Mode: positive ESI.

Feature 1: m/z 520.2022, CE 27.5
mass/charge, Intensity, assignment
520.2020, 12, precursor
430.1342, 43, C18H24NO11+ (C4H10O2 lost)
397.8303, 1, 
286.0918, 1, 
268.0810, 36, C12H14NO6+
250.0701, 17, C12H12NO5+
194.0815, 2, 
181.9234, 1, 
178.2232, 1, 
177.0543, 6, C10H9O3+
145.0491, 1, 
145.0275, 1, 
127.0393, 11, C6H7O3+
126.1276, 2, 
124.0393, 100, C6H6NO2+
109.0288, 18, C6H5O2+
106.0290, 62, C6H4NO+
99.0443, 5, C5H7O2+
97.0288, 10, C5H5O2+
85.0290, 12, C4H5O2+
81.0341, 19, C5H5O+
78.0343, 2, 
73.0655, 2, 
73.0290, 1, 
69.0342, 11, C4H5O+
53.0395, 2, 
What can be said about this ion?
Ion formula C22H34NO13+; adduct and structure open. Class: Pyridines and derivatives.

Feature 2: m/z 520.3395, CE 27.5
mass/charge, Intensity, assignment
520.3394, 54, precursor
502.3304, 5, C26H49NO6P+ (H2O lost)
184.0732, 100, C5H15NO4P+
124.9999, 17, C2H6O4P+
104.1073, 71, C5H14NO+
95.0858, 3, 
86.0969, 34, C5H12N+
81.0703, 2, 
69.0704, 2, 
67.0548, 2, 
60.0816, 10, C3H10N+
Best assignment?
Fragments are those of a lysophosphatidylcholine. Mass fits LPC 18:2, C26H50NO7P, as [M+H]+.

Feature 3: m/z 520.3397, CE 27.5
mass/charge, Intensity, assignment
520.3395, 55, precursor
502.3253, 4, 
184.0733, 100, C5H15NO4P+
124.9999, 19, C2H6O4P+
104.1074, 87, C5H14NO+
95.0861, 1, 
86.0971, 44, C5H12N+
81.0704, 2, 
71.0735, 3, 
67.0548, 2, 
60.0817, 13, C3H10N+
Annotation?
LPC 18:2, C26H50NO7P, [M+H]+; lysophosphatidylcholine by its class-specific fragments.

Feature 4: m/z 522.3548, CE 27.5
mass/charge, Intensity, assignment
522.3549, 90, precursor
504.3441, 8, C26H51NO6P+ (H2O lost)
339.2882, 1, 
184.0731, 100, C5H15NO4P+
124.9998, 13, C2H6O4P+
104.1073, 88, C5H14NO+
97.1016, 1, 
86.0969, 35, C5H12N+
71.0735, 1, 
60.0816, 12, C3H10N+
Identity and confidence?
LPC 18:1, C26H52NO7P, [M+H]+; lysophosphatidylcholine by its class-specific fragments.

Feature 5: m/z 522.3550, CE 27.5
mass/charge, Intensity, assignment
522.3545, 18, precursor
504.3458, 2, 
184.0732, 100, C5H15NO4P+
124.9999, 11, C2H6O4P+
104.1073, 2, 
86.0970, 22, C5H12N+
60.0815, 5, C3H10N+
What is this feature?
Fragments are those of a lysophosphatidylcholine. Mass fits LPC 18:1, C26H52NO7P, as [M+H]+.

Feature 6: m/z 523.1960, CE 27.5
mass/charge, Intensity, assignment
505.1898, 4, 
493.1879, 4, 
404.1581, 3, 
328.1299, 16, C19H20O5+•
325.1071, 13, C19H17O5+
310.1182, 12, 
298.1219, 4, 
277.0837, 4, 
267.1008, 4, 
233.0810, 5, C13H13O4+
225.0914, 4, 
203.0705, 25, C12H11O3+
191.2157, 3, 
179.0701, 100, C10H11O3+
177.0544, 5, C10H9O3+
175.0752, 6, C11H11O2+
161.0594, 50, C10H9O2+
149.0595, 16, C9H9O2+
147.0439, 61, C9H7O2+
137.0597, 21, C8H9O2+
133.0650, 14, C9H9O+
133.0282, 11, C8H5O2+
131.0486, 3, 
123.0439, 6, C7H7O2+
121.0654, 5, C8H9O+
119.0494, 20, C8H7O+
105.0705, 6, C8H9+
91.0546, 7, C7H7+
75.0032, 4, 
55.0186, 20, C3H3O+
What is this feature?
Ion formula C29H31O9+; adduct and structure open.

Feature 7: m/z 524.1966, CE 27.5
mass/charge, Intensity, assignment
182.0809, 81, C9H12NO3+
165.0544, 96, C9H9O3+
147.0439, 15, C9H7O2+
136.0756, 100, 
123.0440, 35, C7H7O2+
121.0645, 3, 
119.0492, 11, C8H7O+
95.0495, 2, 
91.0545, 4, 
What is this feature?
Level 4: C21H34NO14+.

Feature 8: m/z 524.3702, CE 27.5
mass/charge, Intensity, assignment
524.3702, 15, precursor
184.0730, 100, C5H15NO4P+
124.9998, 11, C2H6O4P+
104.1073, 2, 
86.0969, 22, C5H12N+
71.0734, 1, 
60.0815, 4, 
What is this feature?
Lipid: LPC 18:0 (C26H54NO7P, [M+H]+).

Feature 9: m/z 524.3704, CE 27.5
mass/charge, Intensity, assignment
524.3699, 69, precursor
506.3588, 5, C26H53NO6P+ (H2O lost)
341.3039, 1, 
184.0730, 100, C5H15NO4P+
124.9997, 14, C2H6O4P+
104.1073, 85, C5H14NO+
86.0969, 36, C5H12N+
85.1017, 1, 
71.0860, 1, 
71.0735, 1, 
60.0816, 13, C3H10N+
57.0707, 3, 
What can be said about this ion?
Level 3: LPC 18:0 | C26H54NO7P | [M+H]+.

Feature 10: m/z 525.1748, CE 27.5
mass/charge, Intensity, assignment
525.1729, 16, precursor
507.1624, 4, 
477.1529, 5, C27H25O8+ (CH4O2 lost)
311.0909, 6, C18H15O5+
301.1063, 4, 
299.0900, 25, 
283.0959, 10, C17H15O4+
269.0805, 4, C16H13O4+
267.0639, 31, 
251.0692, 3, 
243.1019, 4, C15H15O3+
239.0704, 11, C15H11O3+
196.0726, 9, 
195.0649, 13, C10H11O4+
189.0543, 11, C11H9O3+
179.0332, 17, C9H7O4+
178.0620, 28, C10H10O3+•
177.0541, 14, C10H9O3+
165.0543, 5, C9H9O3+
163.0395, 5, C9H7O3+
161.0591, 4, C10H9O2+
153.0542, 10, C8H9O3+
151.0388, 100, C8H7O3+
150.0673, 4, 
149.0594, 25, C9H9O2+
147.0442, 4, 
146.0359, 5, 
137.0597, 25, C8H9O2+
135.0440, 12, C8H7O2+
125.0594, 4, 
123.0439, 20, C7H7O2+
121.0647, 13, C8H9O+
114.0914, 4, 
107.0493, 10, C7H7O+
95.0494, 26, C6H7O+
71.0134, 4, C3H3O2+
Which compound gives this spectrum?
Ion formula C28H29O10+; adduct and structure open.

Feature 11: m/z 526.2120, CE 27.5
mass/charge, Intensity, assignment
526.2068, 2, 
220.1172, 100, C9H18NO5+
202.1069, 32, C9H16NO4+
184.0967, 24, C9H14NO3+
183.9180, 2, 
162.0540, 3, 
127.0388, 7, C6H7O3+
124.0757, 3, 
116.0341, 13, C4H6NO3+
109.0284, 4, 
103.0752, 3, 
103.0388, 2, 
98.0239, 2, 
97.0283, 2, 
90.0552, 69, C3H8NO2+
86.9476, 2, 
72.0451, 3, 
69.0705, 3, 
Annotation?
Ion formula C21H36NO14+; adduct and structure open.

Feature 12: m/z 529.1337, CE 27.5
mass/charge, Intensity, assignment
529.1327, 5, precursor
451.2831, 1, 
331.0811, 7, C17H15O7+
289.0701, 1, 
271.0596, 1, 
238.0253, 1, 
169.0493, 58, C8H9O4+
164.9525, 1, 
163.0388, 100, C9H7O3+
145.0285, 9, C9H5O2+
135.0442, 10, C8H7O2+
127.0388, 9, C6H7O3+
117.0334, 1, C8H5O+
109.0287, 10, 
99.0445, 9, C5H7O2+
89.0390, 2, C7H5+
81.0342, 11, 
What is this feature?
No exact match. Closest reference: 4-O-(4-Carboxy-3-hydroxy-3-methylbutanoyl)-3,5-di-O-caffeoylquinic acid, CC(O)(CC(=O)O)CC(=O)OC1C(OC(=O)C=Cc2ccc(O)c(O)c2)CC(O)(C(=O)O)CC1OC(=O)C=Cc1ccc(O)c(O)c1 ([M+H]+ 661.1763), shifted by -132.0423 (-C5H8O4). So [M+H]+ of C26H24O12. The formula is firmer than the structure. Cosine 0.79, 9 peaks.

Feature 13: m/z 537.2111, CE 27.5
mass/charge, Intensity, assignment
323.1275, 7, C20H19O4+
321.1111, 21, C20H17O4+
311.1266, 23, 
309.1111, 29, C19H17O4+
293.1152, 7, 
291.0993, 10, 
289.0856, 5, C19H13O3+
279.1006, 11, C18H15O3+
278.0939, 6, 
277.0850, 7, C18H13O3+
261.0900, 10, 
259.0747, 4, C18H11O2+
251.1062, 24, C17H15O2+
249.0912, 7, C17H13O2+
248.0830, 4, 
247.0752, 7, C17H11O2+
246.0665, 4, 
233.0962, 8, C17H13O+
231.0801, 5, C17H11O+
221.0960, 5, C16H13O+
219.0804, 9, C16H11O+
203.0853, 5, C16H11+
199.0754, 9, C13H11O2+
191.0856, 5, C15H11+
187.0751, 17, C12H11O2+
175.0750, 24, C11H11O2+
172.0518, 5, 
161.0595, 20, C10H9O2+
159.0800, 5, C11H11O+
147.0437, 8, C9H7O2+
137.0595, 100, C8H9O2+
133.0645, 11, C9H9O+
131.0493, 5, C9H7O+
119.0490, 5, C8H7O+
107.0494, 4, C7H7O+
105.0701, 9, C8H9+
Which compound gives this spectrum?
Ion formula C30H33O9+; adduct and structure open.
Ranked candidates: COc1cc(C(O)C(CO)Oc2ccc(C3Oc4c(OC)cc(C=CCO)cc4C3CO)cc2OC)ccc1O as [M+H-H2O]+ (0.16); COc1cc(C2Oc3c(OC)cc(C4Oc5c(OC)cc(C=CCO)cc5C4CO)cc3C2CO)ccc1O as [M+H]+ (0.06); something else (0.78)

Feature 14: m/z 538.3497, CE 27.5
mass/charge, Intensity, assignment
538.3497, 62, precursor
520.3393, 5, C26H51NO7P+ (H2O lost)
184.0731, 100, C5H15NO4P+
124.9999, 14, C2H6O4P+
104.1073, 76, C5H14NO+
86.0969, 30, C5H12N+
81.0704, 1, 
60.0816, 10, C3H10N+
Annotation?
Lipid LPC 18:1;O (C26H52NO8P, [M+H]+); chains and positions are not fixed.

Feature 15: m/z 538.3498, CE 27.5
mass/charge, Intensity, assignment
538.3503, 42, precursor
533.5270, 1, 
520.3400, 19, C26H51NO7P+ (H2O lost)
258.1088, 1, 
186.0506, 1, 
184.0732, 100, C5H15NO4P+
124.9998, 14, C2H6O4P+
104.1074, 85, C5H14NO+
95.0859, 2, 
86.0970, 40, C5H12N+
81.0707, 1, 
71.0736, 4, 
60.0816, 10, C3H10N+
What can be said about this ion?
Lipid LPC 18:1;O (C26H52NO8P, [M+H]+); chains and positions are not fixed.

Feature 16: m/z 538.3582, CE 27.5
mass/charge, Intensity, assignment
359.2783, 19, C20H39O5+
341.2668, 11, 
243.9434, 4, 
189.1482, 15, C10H21O3+
184.0730, 12, C9H12O4+•
171.1377, 54, C10H19O2+
153.1272, 100, C10H17O+
135.1168, 78, C10H15+
124.9997, 1, 
115.0753, 3, 
114.1273, 1, 
114.1028, 3, 
111.1170, 9, C8H15+
111.0806, 7, C7H11O+
109.1013, 6, C8H13+
107.0857, 13, C8H11+
104.1076, 6, 
97.0652, 19, C6H9O+
95.0858, 14, C7H11+
93.0704, 12, C7H9+
86.0971, 2, 
86.0605, 8, 
85.0289, 3, 
83.0861, 9, C6H11+
83.0497, 4, 
81.0705, 12, C6H9+
79.0550, 1, 
71.0498, 3, 
69.0706, 39, C5H9+
67.0549, 4, 
58.0660, 1, 
57.0707, 4, 
57.0343, 4, C3H5O+
55.0550, 2, 
Best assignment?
Likely formula C26H48O10 ([M+NH4]+, ion C26H52NO10+). Class: Fatty Acyls.

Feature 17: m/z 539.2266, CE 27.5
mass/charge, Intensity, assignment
521.2136, 8, 
509.2126, 1, 
503.2047, 6, C30H31O7+ (2 H2O lost)
497.5496, 1, 
491.2054, 1, 
485.2020, 1, 
397.1644, 5, C23H25O6+
379.1523, 3, 
367.1544, 8, C22H23O5+
349.1407, 1, 
321.1126, 2, 
317.1163, 1, 
309.1138, 1, 
297.1129, 1, 
295.0969, 1, 
291.1026, 2, 
277.0851, 1, 
261.1114, 3, 
259.0958, 5, C15H15O4+
213.0907, 2, 
199.0749, 1, 
189.0904, 1, 
175.0744, 2, 
163.0755, 1, 
151.0754, 5, C9H11O2+
151.0391, 2, 
149.0596, 1, 
137.0594, 100, C8H9O2+
122.0361, 2, 
94.0414, 1, 
What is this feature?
Likely formula C30H34O9 ([M+H]+, ion C30H35O9+).
Ranked candidates for C30H34O9 [M+H]+: COc1cc(CC(CO)c2cc(CC3COC(=O)C3Cc3ccc(O)c(OC)c3)cc(OC)c2O)ccc1O (in silico) (0.06); Spathulatol, COc1cc(C2Oc3c(OC)cc4c(c3C2CO)C(c2ccc(O)c(OC)c2)C(CO)C(CO)C4)ccc1O (0.05); something else (0.89)

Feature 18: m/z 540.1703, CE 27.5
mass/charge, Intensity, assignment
378.1174, 38, C18H20NO8+
268.0814, 49, C12H14NO6+
250.0703, 10, C12H12NO5+
203.1447, 3, 
127.0389, 12, C6H7O3+
124.0392, 100, 
109.0286, 8, C6H5O2+
106.0290, 37, 
99.0449, 2, 
97.9734, 2, 
97.0288, 9, C5H5O2+
88.0738, 2, 
85.0289, 26, C4H5O2+
81.0340, 8, C5H5O+
69.0341, 12, C4H5O+
Identity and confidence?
The ion is best explained as C24H30NO13+.

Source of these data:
Species named by the depositors: Oryza sativa
Instrument: Q Exactive
Data set: Reference metabolome of Oryza sativa, several tissues, redundant spectra removed
